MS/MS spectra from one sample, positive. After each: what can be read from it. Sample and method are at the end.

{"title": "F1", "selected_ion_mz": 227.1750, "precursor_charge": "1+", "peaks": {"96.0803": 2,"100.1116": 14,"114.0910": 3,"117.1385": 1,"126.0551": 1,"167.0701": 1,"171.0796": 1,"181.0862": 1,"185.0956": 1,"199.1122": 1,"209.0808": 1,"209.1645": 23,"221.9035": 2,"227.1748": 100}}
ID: Fragment formulas: 209.1645 C12H21N2O+, 114.0910 C6H12NO+, 100.1116 C6H14N+, 96.0803 C6H10N+. Likely formula C12H22N2O2 ([M+H]+, ion C12H23N2O2+). It comes off at 6.5 min.
Possible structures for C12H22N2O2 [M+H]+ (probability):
1,8-diazacyclotetradeca-7,14-diene-7,14-diol, OC1=NCCCCCC(O)=NCCCCC1 0.40
1,8-diazacyclotetradecane-2,7-dione, O=C1CCCCC(=O)NCCCCCCN1 0.11
6-(3,4,5,6-tetrahydro-2H-azepin-7-ylamino)hexanoic acid, O=C(O)CCCCCNC1=NCCCCC1 0.06
something else 0.43

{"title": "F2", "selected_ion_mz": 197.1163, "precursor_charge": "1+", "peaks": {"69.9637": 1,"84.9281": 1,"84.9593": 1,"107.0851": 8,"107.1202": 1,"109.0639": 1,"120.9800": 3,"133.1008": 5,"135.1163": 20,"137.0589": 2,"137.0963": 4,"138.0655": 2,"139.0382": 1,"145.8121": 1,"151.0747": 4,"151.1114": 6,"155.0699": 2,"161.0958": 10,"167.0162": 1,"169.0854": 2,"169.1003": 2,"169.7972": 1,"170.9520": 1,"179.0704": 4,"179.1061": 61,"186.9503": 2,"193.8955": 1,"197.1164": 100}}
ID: Fragment formulas: 179.1061 C11H15O2+, 135.1163 C10H15+. Tentative: Loliolide (C11H16O3, [M+H]+), CC1(C)CC(O)CC2(C)OC(=O)C=C12, or a close isomer. It comes off at 5.9 min.

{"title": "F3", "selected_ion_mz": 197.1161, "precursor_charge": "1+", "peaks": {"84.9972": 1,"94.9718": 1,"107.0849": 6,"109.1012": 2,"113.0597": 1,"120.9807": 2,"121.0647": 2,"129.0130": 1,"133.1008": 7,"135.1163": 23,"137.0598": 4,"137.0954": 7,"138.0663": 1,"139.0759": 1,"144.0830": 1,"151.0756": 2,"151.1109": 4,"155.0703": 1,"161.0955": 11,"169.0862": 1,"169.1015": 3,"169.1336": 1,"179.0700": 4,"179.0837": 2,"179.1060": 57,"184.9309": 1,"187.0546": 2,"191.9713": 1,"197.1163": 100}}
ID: C11H16O3, [M+H]+: Loliolide or an isomer (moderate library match). OC1CC(C)(C)C2=CC(=O)OC2(C)C1. It comes off at 6.0 min.

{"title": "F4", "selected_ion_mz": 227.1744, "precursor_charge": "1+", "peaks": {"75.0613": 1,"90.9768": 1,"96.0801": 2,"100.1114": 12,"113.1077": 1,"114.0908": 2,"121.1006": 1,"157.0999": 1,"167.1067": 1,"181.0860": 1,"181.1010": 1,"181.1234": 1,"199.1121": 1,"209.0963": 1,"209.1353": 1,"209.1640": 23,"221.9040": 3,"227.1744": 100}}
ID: Likely formula C12H22N2O2 ([M+H]+, ion C12H23N2O2+). It comes off at 5.9 min.
Possible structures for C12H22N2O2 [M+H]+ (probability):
1,8-diazacyclotetradeca-7,14-diene-7,14-diol, OC1=NCCCCCC(O)=NCCCCC1 0.40
1,8-diazacyclotetradecane-2,7-dione, O=C1CCCCC(=O)NCCCCCCN1 0.11
6-(3,4,5,6-tetrahydro-2H-azepin-7-ylamino)hexanoic acid, O=C(O)CCCCCNC1=NCCCCC1 0.06
something else 0.43

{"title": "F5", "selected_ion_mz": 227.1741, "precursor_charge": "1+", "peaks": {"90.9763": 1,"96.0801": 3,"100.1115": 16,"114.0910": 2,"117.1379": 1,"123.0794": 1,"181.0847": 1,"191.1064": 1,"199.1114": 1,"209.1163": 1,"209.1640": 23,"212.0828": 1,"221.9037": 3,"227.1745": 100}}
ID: The ion is C12H23N2O2+. It comes off at 6.1 min.

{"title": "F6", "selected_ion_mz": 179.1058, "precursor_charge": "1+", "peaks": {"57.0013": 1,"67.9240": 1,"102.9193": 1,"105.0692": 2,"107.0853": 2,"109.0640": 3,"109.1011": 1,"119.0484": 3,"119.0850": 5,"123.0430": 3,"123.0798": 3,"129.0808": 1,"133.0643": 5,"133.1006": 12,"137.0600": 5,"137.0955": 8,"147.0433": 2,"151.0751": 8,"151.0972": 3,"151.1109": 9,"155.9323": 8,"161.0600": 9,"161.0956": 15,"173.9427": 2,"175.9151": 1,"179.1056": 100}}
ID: Main product ions: 161.0956 C11H13O+, 151.1109 C10H15O+, 151.0751 C9H11O2+, 133.1006 C10H13+. The ion is C11H15O2+. It comes off at 5.8 min.

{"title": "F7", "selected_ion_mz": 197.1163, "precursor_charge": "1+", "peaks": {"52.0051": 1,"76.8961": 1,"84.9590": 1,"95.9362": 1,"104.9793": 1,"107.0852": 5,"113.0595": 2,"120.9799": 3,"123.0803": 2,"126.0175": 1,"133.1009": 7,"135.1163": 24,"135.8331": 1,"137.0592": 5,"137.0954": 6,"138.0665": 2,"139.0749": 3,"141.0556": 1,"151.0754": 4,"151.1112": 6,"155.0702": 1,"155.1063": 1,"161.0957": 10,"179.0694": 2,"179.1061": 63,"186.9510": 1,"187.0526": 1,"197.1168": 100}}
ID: Formula C11H16O3, ion [M+H]+. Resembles Loliolide (CC1(C)CC(O)CC2(C)OC(=O)C=C12) but not peak for peak; possibly an isomer. It comes off at 6.2 min.

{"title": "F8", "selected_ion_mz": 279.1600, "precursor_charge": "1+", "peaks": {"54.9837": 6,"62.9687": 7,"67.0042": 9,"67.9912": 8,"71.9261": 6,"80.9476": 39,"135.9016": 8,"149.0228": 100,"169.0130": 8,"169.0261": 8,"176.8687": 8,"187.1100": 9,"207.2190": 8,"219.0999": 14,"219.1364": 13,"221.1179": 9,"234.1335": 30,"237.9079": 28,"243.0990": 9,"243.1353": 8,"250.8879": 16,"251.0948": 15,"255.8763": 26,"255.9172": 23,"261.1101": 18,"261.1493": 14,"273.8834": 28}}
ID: Not annotated. It comes off at 6.4 min.

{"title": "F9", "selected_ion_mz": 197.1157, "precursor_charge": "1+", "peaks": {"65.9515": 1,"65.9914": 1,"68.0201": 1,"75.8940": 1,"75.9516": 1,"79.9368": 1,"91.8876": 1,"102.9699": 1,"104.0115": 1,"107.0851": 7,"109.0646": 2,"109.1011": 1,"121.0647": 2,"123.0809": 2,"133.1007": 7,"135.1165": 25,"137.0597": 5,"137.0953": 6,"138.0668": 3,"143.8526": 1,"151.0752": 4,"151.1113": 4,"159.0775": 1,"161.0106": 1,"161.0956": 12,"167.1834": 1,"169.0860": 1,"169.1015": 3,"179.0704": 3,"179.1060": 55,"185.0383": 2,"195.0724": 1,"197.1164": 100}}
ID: C11H16O3, [M+H]+: Loliolide or an isomer (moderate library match). CC1(C)CC(O)CC2(C)OC(=O)C=C12. It comes off at 6.6 min.

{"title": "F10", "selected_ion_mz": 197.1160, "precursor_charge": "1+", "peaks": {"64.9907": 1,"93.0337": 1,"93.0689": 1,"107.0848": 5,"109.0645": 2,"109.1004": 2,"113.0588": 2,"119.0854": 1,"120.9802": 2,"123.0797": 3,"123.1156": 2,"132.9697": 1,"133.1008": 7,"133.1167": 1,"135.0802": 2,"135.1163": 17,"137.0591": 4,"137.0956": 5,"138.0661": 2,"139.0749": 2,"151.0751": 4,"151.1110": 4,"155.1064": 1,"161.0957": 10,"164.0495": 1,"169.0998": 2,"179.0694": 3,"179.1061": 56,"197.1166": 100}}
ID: [M+H]+ of C11H16O3. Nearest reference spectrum Loliolide, CC1(C)CC(O)CC2(C)OC(=O)C=C12; the fit is partial, so an isomer is as likely. It comes off at 5.8 min.

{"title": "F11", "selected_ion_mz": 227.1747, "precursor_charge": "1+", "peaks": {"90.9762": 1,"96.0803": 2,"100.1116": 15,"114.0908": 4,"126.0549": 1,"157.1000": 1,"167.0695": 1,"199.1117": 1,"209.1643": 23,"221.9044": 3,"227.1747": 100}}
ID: Assigned ions: 209.1643 C12H21N2O+, 114.0908 C6H12NO+, 100.1116 C6H14N+, 96.0803 C6H10N+. The ion is C12H23N2O2+. It comes off at 6.3 min.

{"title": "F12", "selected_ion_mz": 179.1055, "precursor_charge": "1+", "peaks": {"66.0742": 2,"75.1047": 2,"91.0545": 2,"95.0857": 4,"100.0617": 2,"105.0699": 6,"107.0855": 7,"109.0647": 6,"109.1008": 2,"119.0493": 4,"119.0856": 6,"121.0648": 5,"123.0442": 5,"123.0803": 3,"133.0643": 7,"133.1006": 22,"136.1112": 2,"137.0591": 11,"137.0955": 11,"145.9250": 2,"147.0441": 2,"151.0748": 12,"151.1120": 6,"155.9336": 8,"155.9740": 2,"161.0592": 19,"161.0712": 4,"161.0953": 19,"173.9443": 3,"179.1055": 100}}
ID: The ion is C11H15O2+. It comes off at 5.7 min.

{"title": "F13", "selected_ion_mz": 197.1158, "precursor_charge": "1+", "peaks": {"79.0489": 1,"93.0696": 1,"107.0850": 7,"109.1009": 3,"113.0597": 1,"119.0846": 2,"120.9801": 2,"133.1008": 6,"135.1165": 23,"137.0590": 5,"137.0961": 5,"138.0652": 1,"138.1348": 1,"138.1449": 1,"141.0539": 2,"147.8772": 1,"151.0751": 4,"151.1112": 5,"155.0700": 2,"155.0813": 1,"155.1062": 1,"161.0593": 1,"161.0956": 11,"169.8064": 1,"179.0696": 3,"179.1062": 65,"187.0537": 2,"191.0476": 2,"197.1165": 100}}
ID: Tentative: Loliolide (C11H16O3, [M+H]+), C12(C)CC(O)CC(C)(C)C1=CC(=O)O2, or a close isomer. It comes off at 6.2 min.

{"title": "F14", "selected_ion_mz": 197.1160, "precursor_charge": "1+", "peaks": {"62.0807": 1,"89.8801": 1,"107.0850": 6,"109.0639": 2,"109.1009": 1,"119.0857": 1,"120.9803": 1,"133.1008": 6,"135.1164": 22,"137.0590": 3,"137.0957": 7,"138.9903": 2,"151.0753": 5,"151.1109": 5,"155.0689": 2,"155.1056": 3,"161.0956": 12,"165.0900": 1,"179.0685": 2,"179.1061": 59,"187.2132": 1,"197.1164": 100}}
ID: Level 3: C11H16O3 | [M+H]+ | Loliolide or isomer | OC1CC(C)(C)C2=CC(=O)OC2(C)C1. It comes off at 6.7 min.

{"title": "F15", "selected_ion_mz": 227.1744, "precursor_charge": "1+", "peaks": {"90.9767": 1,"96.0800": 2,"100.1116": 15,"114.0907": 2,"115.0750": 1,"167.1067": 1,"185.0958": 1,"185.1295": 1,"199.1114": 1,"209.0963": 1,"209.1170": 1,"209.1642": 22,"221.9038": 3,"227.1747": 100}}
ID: The ion is C12H23N2O2+. It comes off at 6.1 min.

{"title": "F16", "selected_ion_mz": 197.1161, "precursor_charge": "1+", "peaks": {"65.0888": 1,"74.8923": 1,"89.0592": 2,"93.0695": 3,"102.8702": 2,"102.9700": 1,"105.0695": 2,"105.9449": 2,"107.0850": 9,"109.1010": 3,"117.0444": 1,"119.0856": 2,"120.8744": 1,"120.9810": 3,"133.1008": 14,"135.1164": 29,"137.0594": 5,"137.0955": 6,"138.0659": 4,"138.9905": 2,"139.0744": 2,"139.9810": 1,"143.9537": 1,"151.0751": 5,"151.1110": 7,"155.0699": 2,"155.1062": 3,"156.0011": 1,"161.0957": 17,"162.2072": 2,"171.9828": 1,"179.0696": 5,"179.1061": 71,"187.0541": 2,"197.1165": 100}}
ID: Fragment formulas: 179.1061 C11H15O2+, 161.0957 C11H13O+, 135.1164 C10H15+. Level 3: C11H16O3 | [M+H]+ | Loliolide or isomer | CC1(C)CC(O)CC2(C)OC(=O)C=C12. It comes off at 6.5 min.

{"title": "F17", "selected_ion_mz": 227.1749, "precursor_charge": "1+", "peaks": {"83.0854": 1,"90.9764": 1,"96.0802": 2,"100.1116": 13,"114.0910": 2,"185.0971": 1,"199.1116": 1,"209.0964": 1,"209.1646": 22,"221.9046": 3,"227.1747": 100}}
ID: Fragments: 209.1646 C12H21N2O+, 100.1116 C6H14N+. The ion is C12H23N2O2+. It comes off at 6.6 min.

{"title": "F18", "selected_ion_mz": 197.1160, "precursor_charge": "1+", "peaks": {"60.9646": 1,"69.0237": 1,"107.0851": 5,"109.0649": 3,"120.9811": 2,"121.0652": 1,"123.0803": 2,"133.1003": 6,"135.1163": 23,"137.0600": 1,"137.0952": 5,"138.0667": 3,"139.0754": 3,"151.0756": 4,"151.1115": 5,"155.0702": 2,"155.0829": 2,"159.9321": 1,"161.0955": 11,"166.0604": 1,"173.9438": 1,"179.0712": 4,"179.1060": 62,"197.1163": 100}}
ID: [M+H]+ of C11H16O3. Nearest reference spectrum Loliolide, CC1(C)CC(O)CC2(C)OC(=O)C=C12; the fit is partial, so an isomer is as likely. It comes off at 6.4 min.

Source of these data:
Acquired on: LTQ Orbitrap Elite
Sample: run type: blank
Data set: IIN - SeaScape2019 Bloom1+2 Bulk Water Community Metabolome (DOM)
